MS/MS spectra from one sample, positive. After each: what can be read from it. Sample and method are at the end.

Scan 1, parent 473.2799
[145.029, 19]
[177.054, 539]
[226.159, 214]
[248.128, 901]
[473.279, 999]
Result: Ion formula C30H37N2O3+; adduct and structure open. RT = 354 s.
Assigned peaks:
- 226.159 = C16H20N+
- 248.128 = C14H18NO3+
- 473.279 = C30H37N2O3+ (precursor)

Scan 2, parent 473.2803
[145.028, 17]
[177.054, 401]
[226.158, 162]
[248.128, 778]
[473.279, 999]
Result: Ion formula C30H37N2O3+; adduct and structure open. RT = 355 s.
Assigned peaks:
- 226.158 = C16H20N+
- 248.128 = C14H18NO3+
- 473.279 = C30H37N2O3+ (precursor)

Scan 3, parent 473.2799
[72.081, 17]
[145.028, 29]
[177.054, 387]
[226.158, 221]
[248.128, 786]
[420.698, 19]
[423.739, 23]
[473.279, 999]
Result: Ion formula C30H37N2O3+; adduct and structure open. RT = 356 s.
Assigned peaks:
- 226.158 = C16H20N+
- 248.128 = C14H18NO3+
- 473.279 = C30H37N2O3+ (precursor)

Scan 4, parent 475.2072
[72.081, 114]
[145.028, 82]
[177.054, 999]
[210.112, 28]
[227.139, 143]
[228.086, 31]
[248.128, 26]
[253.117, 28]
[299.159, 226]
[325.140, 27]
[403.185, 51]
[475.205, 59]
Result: Likely formula C24H30N2O8 ([M+H]+, ion C24H31N2O8+). RT = 357 s.
Assigned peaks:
- 72.081 = C4H10N+
- 145.028 = C9H5O2+
- 227.139 = C11H19N2O3+
- 299.159 = C14H23N2O5+ (loss of C10H8O3)
- 403.185 = C21H27N2O6+ (loss of C3H4O2)
- 475.205 = C24H31N2O8+ (precursor)

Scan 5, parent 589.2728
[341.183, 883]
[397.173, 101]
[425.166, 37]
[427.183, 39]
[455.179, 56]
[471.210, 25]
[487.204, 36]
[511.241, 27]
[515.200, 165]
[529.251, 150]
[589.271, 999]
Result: No annotation. RT = 357 s

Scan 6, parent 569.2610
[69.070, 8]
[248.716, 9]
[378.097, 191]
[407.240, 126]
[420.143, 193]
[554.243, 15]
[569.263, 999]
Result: No annotation. RT = 358 s

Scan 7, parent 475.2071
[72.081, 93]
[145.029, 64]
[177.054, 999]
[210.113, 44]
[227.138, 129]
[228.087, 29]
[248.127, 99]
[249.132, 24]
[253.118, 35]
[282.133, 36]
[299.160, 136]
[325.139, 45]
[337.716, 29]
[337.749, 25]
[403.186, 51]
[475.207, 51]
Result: Likely formula C24H30N2O8 ([M+H]+, ion C24H31N2O8+). RT = 358 s.
Assigned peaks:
- 72.081 = C4H10N+
- 145.029 = C9H5O2+
- 210.113 = C11H16NO3+
- 227.138 = C11H19N2O3+
- 248.127 = C14H18NO3+
- 299.160 = C14H23N2O5+ (loss of C10H8O3)
- 325.139 = C15H21N2O6+ (loss of C9H10O2)
- 403.186 = C21H27N2O6+ (loss of C3H4O2)
- 475.207 = C24H31N2O8+ (precursor)

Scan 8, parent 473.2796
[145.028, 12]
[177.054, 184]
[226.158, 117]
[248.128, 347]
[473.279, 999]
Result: Ion formula C30H37N2O3+; adduct and structure open. RT = 360 s.
Assigned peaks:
- 226.158 = C16H20N+
- 248.128 = C14H18NO3+
- 473.279 = C30H37N2O3+ (precursor)

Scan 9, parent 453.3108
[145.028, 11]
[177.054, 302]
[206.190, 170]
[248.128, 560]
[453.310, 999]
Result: Ion formula probably C28H41N2O3+. This ion alone may not settle the call. RT = 360 s.
Assigned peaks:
- 206.190 = C14H24N+
- 248.128 = C14H18NO3+
- 453.310 = C28H41N2O3+ (precursor)

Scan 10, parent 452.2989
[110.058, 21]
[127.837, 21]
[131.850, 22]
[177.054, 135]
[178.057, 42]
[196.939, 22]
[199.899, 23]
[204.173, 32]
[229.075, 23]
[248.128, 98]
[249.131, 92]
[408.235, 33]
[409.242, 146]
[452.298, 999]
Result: Not annotated. RT = 360 s

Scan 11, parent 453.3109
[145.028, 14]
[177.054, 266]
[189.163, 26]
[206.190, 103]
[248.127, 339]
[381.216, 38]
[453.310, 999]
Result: Ion formula probably C28H41N2O3+. This ion alone may not settle the call. RT = 361 s.
Assigned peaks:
- 145.028 = C9H5O2+
- 189.163 = C14H21+
- 206.190 = C14H24N+
- 248.127 = C14H18NO3+
- 381.216 = C23H29N2O3+ (loss of C5H12)
- 453.310 = C28H41N2O3+ (precursor)

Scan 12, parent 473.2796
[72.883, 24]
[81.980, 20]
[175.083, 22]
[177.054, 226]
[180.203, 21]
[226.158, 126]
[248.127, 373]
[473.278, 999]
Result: Ion formula C30H37N2O3+; adduct and structure open. RT = 361 s.
Assigned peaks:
- 248.127 = C14H18NO3+
- 473.278 = C30H37N2O3+ (precursor)

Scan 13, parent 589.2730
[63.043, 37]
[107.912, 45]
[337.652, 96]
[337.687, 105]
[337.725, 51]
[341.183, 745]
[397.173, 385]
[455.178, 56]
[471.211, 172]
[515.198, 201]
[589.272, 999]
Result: No annotation. RT = 361 s

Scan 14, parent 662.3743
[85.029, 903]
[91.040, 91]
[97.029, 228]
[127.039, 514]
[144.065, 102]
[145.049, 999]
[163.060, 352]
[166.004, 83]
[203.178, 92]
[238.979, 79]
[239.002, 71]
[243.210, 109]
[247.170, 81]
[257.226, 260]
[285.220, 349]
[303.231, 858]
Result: Likely formula C32H52O13 ([M+NH4]+, ion C32H56NO13+). Likely class: Prenol lipids. RT = 363 s.
Assigned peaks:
- 85.029 = C4H5O2+
- 91.040 = C3H7O3+
- 97.029 = C5H5O2+
- 127.039 = C6H7O3+
- 145.049 = C6H9O4+
- 163.060 = C6H11O5+
- 239.002 = C6H7O10+
- 243.210 = C18H27+
- 257.226 = C19H29+
- 303.231 = C20H31O2+

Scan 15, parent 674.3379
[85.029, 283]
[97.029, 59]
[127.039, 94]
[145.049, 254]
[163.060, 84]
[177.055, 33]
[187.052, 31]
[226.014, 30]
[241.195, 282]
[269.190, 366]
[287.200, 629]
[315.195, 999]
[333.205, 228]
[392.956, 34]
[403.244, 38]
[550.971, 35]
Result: Likely formula C32H48O14 ([M+NH4]+, ion C32H52NO14+). RT = 363 s.
Assigned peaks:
- 85.029 = C4H5O2+
- 97.029 = C5H5O2+
- 127.039 = C6H7O3+
- 145.049 = C6H9O4+
- 163.060 = C6H11O5+
- 241.195 = C18H25+
- 269.190 = C19H25O+
- 287.200 = C19H27O2+
- 315.195 = C20H27O3+
- 333.205 = C20H29O4+

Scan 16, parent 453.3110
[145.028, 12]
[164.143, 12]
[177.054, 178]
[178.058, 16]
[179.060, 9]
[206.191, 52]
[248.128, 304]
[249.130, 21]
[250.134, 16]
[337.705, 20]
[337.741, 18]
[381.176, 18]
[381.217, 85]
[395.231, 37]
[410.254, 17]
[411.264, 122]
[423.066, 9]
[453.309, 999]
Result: Ion formula C28H41N2O3+; adduct and structure open. This ion alone may not settle the call. RT = 363 s.
Assigned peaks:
- 164.143 = C11H18N+
- 206.191 = C14H24N+
- 248.128 = C14H18NO3+
- 381.217 = C23H29N2O3+ (loss of C5H12)
- 395.231 = C24H31N2O3+ (loss of C4H10)
- 411.264 = C25H35N2O3+ (loss of C3H6)
- 453.309 = C28H41N2O3+ (precursor)

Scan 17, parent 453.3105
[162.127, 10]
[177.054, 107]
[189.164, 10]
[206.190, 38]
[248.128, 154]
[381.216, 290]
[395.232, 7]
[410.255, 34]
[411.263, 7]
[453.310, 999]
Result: Ion formula C28H41N2O3+; adduct and structure open. This ion alone may not settle the call. RT = 365 s.
Assigned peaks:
- 206.190 = C14H24N+
- 248.128 = C14H18NO3+
- 381.216 = C23H29N2O3+ (loss of C5H12)
- 410.255 = C25H34N2O3+•
- 453.310 = C28H41N2O3+ (precursor)

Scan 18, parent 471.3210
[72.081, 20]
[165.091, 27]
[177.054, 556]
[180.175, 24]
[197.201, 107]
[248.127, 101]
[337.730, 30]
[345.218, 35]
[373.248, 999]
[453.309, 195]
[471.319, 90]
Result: Likely formula C28H42N2O4 ([M+H]+, ion C28H43N2O4+). RT = 366 s.
Assigned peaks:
- 197.201 = C12H25N2+
- 248.127 = C14H18NO3+
- 373.248 = C22H33N2O3+ (loss of C6H10O)
- 453.309 = C28H41N2O3+ (loss of H2O)
- 471.319 = C28H43N2O4+ (precursor)

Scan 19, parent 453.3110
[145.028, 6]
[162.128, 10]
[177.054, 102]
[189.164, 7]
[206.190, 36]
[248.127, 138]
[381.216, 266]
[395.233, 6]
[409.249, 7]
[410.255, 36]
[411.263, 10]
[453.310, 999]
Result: Ion formula C28H41N2O3+; adduct and structure open. This ion alone may not settle the call. RT = 366 s.
Assigned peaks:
- 206.190 = C14H24N+
- 248.127 = C14H18NO3+
- 381.216 = C23H29N2O3+ (loss of C5H12)
- 410.255 = C25H34N2O3+•
- 453.310 = C28H41N2O3+ (precursor)

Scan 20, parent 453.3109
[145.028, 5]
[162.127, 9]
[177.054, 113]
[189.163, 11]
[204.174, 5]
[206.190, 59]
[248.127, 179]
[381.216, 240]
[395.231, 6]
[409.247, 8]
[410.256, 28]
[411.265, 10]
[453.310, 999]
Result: Ion formula C28H41N2O3+; adduct and structure open. This ion alone may not settle the call. RT = 367 s.
Assigned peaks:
- 189.163 = C14H21+
- 206.190 = C14H24N+
- 248.127 = C14H18NO3+
- 381.216 = C23H29N2O3+ (loss of C5H12)
- 410.256 = C25H34N2O3+•
- 411.265 = C25H35N2O3+ (loss of C3H6)
- 453.310 = C28H41N2O3+ (precursor)

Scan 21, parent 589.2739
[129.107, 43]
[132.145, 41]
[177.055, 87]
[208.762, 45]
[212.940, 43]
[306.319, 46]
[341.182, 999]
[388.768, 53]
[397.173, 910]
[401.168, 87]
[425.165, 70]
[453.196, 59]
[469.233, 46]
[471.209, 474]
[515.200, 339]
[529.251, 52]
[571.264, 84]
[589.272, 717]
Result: Unassigned. RT = 372 s

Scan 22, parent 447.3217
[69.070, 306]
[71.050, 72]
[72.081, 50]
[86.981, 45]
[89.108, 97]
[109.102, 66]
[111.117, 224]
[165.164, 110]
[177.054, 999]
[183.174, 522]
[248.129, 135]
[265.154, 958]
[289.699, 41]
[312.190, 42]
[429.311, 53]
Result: Ion formula probably C26H43N2O4+. RT = 373 s.
Assigned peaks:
- 69.070 = C5H9+
- 71.050 = C4H7O+
- 72.081 = C4H10N+
- 89.108 = C4H13N2+
- 109.102 = C8H13+
- 111.117 = C8H15+
- 165.164 = C12H21+
- 183.174 = C12H23O+
- 248.129 = C14H18NO3+ (loss of C12H25NO)
- 265.154 = C14H21N2O3+ (loss of C12H22O)
- 429.311 = C26H41N2O3+ (loss of H2O)

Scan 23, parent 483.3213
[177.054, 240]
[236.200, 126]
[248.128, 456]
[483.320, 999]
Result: Ion formula C29H43N2O4+; adduct and structure open. RT = 374 s.
Assigned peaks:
- 236.200 = C15H26NO+
- 248.128 = C14H18NO3+
- 483.320 = C29H43N2O4+ (precursor)

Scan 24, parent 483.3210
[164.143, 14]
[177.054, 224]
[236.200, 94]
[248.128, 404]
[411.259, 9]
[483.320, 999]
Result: Ion formula C29H43N2O4+; adduct and structure open. RT = 375 s.
Assigned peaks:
- 236.200 = C15H26NO+
- 248.128 = C14H18NO3+
- 483.320 = C29H43N2O4+ (precursor)

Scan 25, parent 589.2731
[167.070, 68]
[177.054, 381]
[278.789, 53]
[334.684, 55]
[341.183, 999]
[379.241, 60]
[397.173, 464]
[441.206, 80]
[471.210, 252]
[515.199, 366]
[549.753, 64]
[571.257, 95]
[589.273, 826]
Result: Unassigned. RT = 377 s

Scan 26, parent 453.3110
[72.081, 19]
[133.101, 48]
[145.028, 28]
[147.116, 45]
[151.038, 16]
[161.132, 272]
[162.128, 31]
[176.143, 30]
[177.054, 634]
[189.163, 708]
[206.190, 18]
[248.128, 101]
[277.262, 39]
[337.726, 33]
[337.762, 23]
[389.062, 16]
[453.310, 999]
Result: Ion formula C28H41N2O3+; adduct and structure open. RT = 377 s.
Assigned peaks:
- 133.101 = C10H13+
- 147.116 = C11H15+
- 161.132 = C12H17+
- 162.128 = C11H16N+
- 176.143 = C12H18N+
- 189.163 = C14H21+
- 248.128 = C14H18NO3+
- 453.310 = C28H41N2O3+ (precursor)

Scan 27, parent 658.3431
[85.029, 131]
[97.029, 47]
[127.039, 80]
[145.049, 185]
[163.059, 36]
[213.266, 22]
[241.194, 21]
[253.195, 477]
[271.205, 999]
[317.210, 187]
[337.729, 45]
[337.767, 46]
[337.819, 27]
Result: Likely formula C32H48O13 ([M+NH4]+, ion C32H52NO13+). Likely class: Prenol lipids. RT = 381 s.
Assigned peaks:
- 85.029 = C4H5O2+
- 97.029 = C5H5O2+
- 127.039 = C6H7O3+
- 145.049 = C6H9O4+
- 253.195 = C19H25+
- 271.205 = C19H27O+
- 317.210 = C20H29O3+

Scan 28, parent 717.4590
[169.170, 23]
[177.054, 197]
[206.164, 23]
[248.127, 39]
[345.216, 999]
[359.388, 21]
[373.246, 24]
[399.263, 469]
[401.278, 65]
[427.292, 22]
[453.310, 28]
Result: Not annotated. RT = 387 s

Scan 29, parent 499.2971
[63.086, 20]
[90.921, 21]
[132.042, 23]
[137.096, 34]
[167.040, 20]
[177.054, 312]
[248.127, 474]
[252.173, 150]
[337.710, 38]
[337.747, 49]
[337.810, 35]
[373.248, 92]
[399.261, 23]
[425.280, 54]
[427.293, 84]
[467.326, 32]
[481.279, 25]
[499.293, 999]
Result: Unassigned. RT = 389 s

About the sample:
Source: Nandina domestica
Acquired on: Orbitrap Fusion
Material: stem
Setting: botanical garden, adult live plants
Title: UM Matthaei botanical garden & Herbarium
